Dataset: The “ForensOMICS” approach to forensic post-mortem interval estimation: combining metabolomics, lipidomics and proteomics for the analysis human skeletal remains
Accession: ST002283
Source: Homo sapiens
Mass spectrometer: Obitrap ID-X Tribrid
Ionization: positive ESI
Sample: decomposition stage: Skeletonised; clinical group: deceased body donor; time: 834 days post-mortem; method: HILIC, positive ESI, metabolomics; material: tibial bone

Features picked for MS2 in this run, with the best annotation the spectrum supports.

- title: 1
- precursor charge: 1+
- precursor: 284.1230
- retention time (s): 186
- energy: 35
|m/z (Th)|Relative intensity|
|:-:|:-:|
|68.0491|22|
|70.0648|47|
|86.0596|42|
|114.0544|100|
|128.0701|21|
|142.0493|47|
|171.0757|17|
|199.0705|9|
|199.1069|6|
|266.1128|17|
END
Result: Ion C12H18N3O5+, likely [M+H]+ of C12H17N3O5; structure open. Class: Carboxylic acids and derivatives.
Possible structures for C12H17N3O5 [M+H]+ (probability): O=CN1CC(O)CC1C(=O)NCC(=O)N1CCCC1=O (in silico), p=8%; O=C1NCC(=O)N2CC(O)CC2C(=O)N2CC(O)CC12 (in silico), p=3%; not listed, p=89%
Annotated peaks: 68.0491 C4H6N+; 70.0648 C4H8N+; 86.0596 C4H8NO+; 114.0544 C5H8NO2+; 128.0701 C6H10NO2+; 142.0493 C6H8NO3+; 171.0757 C7H11N2O3+; 199.0705 C8H11N2O4+; 199.1069 C9H15N2O3+; 266.1128 C12H16N3O4+

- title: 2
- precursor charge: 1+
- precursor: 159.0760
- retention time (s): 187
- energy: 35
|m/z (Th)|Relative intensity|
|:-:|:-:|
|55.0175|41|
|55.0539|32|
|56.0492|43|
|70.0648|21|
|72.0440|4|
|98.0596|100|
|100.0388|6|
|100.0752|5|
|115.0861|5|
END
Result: The ion is C6H11N2O3+.
Possible structures for C6H10N2O3 [M+H]+ (probability): (5-oxopyrrolidin-2-yl)methylcarbamic acid, O=C(O)NCC1CCC(=O)N1, p=8%; 3-(2-oxo-1,3-oxazolidin-5-yl)propanamide, NC(=O)CCC1CNC(=O)O1, p=5%; (6-oxopiperidin-3-yl)carbamic acid, O=C(O)NC1CCC(=O)NC1, p=3%; not listed, p=84%
Annotated peaks: 55.0175 C3H3O+; 55.0539 C4H7+; 56.0492 C3H6N+; 70.0648 C4H8N+; 72.0440 C3H6NO+; 98.0596 C5H8NO+; 100.0388 C4H6NO2+; 100.0752 C5H10NO+; 115.0861 C5H11N2O+

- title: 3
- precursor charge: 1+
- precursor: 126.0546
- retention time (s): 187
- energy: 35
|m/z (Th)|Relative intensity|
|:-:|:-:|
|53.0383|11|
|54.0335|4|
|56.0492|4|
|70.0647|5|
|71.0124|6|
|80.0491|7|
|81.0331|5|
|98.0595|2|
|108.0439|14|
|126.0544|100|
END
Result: The ion is C6H8NO2+.
Annotated peaks: 53.0383 C4H5+; 54.0335 C3H4N+; 56.0492 C3H6N+; 70.0647 C4H8N+; 71.0124 C3H3O2+; 80.0491 C5H6N+; 81.0331 C5H5O+; 98.0595 C5H8NO+; 108.0439 C6H6NO+; 126.0544 precursor

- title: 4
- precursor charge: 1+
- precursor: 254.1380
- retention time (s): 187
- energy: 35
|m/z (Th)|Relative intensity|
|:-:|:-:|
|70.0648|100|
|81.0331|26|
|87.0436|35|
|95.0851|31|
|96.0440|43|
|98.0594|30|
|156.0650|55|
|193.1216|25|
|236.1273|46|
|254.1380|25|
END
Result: The ion is C13H20NO4+.
Annotated peaks: 70.0648 C4H8N+; 81.0331 C5H5O+; 87.0436 C4H7O2+; 95.0851 C7H11+; 96.0440 C5H6NO+; 98.0594 C5H8NO+; 156.0650 C7H10NO3+; 193.1216 C12H17O2+; 236.1273 C13H18NO3+; 254.1380 precursor

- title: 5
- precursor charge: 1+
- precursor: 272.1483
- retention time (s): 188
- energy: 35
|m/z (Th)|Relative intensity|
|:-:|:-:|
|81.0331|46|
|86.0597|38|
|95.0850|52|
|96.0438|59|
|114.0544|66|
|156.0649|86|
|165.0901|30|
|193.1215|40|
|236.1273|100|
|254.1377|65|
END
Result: Ion C13H22NO5+, likely [M+H]+ of C13H21NO5; structure open.
Annotated peaks: 81.0331 C5H5O+; 86.0597 C4H8NO+; 95.0850 C7H11+; 96.0438 C5H6NO+; 114.0544 C5H8NO2+; 156.0649 C7H10NO3+; 165.0901 C10H13O2+; 193.1215 C12H17O2+; 236.1273 C13H18NO3+; 254.1377 C13H20NO4+

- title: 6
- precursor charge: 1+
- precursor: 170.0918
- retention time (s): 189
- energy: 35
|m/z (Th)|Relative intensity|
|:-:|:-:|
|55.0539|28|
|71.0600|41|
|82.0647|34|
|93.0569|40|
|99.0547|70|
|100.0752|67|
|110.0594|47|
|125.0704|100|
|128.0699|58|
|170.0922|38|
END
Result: The ion is C7H12N3O2+.
Annotated peaks: 55.0539 C4H7+; 71.0600 C3H7N2+; 82.0647 C5H8N+; 93.0569 C6H7N+•; 99.0547 C4H7N2O+; 100.0752 C5H10NO+; 110.0594 C6H8NO+; 125.0704 C6H9N2O+; 128.0699 C6H10NO2+; 170.0922 precursor

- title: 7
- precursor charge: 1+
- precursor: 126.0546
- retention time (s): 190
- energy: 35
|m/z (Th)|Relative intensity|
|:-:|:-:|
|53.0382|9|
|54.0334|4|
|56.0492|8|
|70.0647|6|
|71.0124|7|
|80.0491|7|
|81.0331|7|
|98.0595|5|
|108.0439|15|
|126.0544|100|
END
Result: The ion is C6H8NO2+. Possibly formed in the source.
Annotated peaks: 53.0382 C4H5+; 54.0334 C3H4N+; 56.0492 C3H6N+; 70.0647 C4H8N+; 71.0124 C3H3O2+; 80.0491 C5H6N+; 81.0331 C5H5O+; 98.0595 C5H8NO+; 108.0439 C6H6NO+; 126.0544 precursor

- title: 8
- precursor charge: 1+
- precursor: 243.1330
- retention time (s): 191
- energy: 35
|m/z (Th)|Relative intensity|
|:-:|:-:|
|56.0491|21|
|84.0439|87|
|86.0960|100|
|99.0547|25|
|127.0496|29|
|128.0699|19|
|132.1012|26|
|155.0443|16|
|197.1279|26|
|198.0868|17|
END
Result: Ion C11H19N2O4+, likely [M+H]+ of C11H18N2O4; structure open.
Possible structures for C11H18N2O4 [M+H]+ (probability): CC(C)CC1NC(=O)C(CCC(=O)O)NC1=O, p=6%; Pyroglutamylleucine, CC(C)CC(NC(=O)C1CCC(=O)N1)C(=O)O, p=5%; not listed, p=89%
Annotated peaks: 56.0491 C3H6N+; 84.0439 C4H6NO+; 86.0960 C5H12N+; 99.0547 C4H7N2O+; 127.0496 C5H7N2O2+; 128.0699 C6H10NO2+; 132.1012 C6H14NO2+; 155.0443 C6H7N2O3+; 197.1279 C10H17N2O2+; 198.0868 C10H14O4+•
